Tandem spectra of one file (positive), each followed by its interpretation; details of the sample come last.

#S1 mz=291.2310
strong (>30%): 69.070 [C5H9+] 81.070 [C6H9+] 91.054 [C7H7+] 93.069 [C7H9+] 95.085 [C7H11+] 97.063 107.085 [C8H11+] 109.102 119.085 [C9H11+] 135.117 [C10H15+] 147.115 165.125 273.220 [C19H29O+] 291.230 [C19H31O2+ precursor]
medium (5-30%): 67.055 79.055 [C6H7+] 83.085 [C6H11+] 121.101 [C9H13+] 131.089 149.094 205.157 [C14H21O+] 255.208
What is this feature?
Composition C19H31O2+; not identified further. Confidence 1.00.
Chance of each structure for C19H30O2 [M+H]+: androst-5-en-3beta,17beta-diol, CC12CCC(O)CC1=CCC1C2CCC2(C)C(O)CCC12: 0.10 | 4-Androstenediol, CC12CCC(O)C=C1CCC1C2CCC2(C)C(O)CCC12: 0.07 | none of these: 0.83

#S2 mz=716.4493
strong (>30%): 657.371 716.445 [C35H68NNaO10P+ precursor]
medium (5-30%): 86.096 [C5H12N+] 184.072 533.378 [C30H54NaO6+]
weak (<5%): 146.981 [C2H5NaO4P+] 511.395 534.382 658.374
What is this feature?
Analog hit: PC 21:1;O2 | [M+Na]+ | delta +84.0939 | +C6H12. 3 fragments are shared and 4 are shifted. Ion C35H68NNaO10P+, neutral C35H68NO10P. Reads as C6H12 more (longer chain). The scaffold is a hypothesis. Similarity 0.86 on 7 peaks.

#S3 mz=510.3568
strong (>30%): 44.050 [C2H6N+] 369.334 [C23H45O3+]
medium (5-30%): 57.070 [C4H9+] 62.060 [C2H8NO+] 104.107 [C5H14NO+] 155.009 184.073 [C5H15NO4P+] 216.061 338.339 370.340 449.301 [C23H46O6P+]
weak (<5%): 55.055 81.070 97.100 107.086 173.021 198.052 263.251 295.297 429.372 457.363 493.379
Annotation?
Level 4: C25H53NO7P+.

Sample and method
Organism or sample type: Homo sapiens
Mass spectrometer: 6545 Q-TOF LC/MS
Dataset: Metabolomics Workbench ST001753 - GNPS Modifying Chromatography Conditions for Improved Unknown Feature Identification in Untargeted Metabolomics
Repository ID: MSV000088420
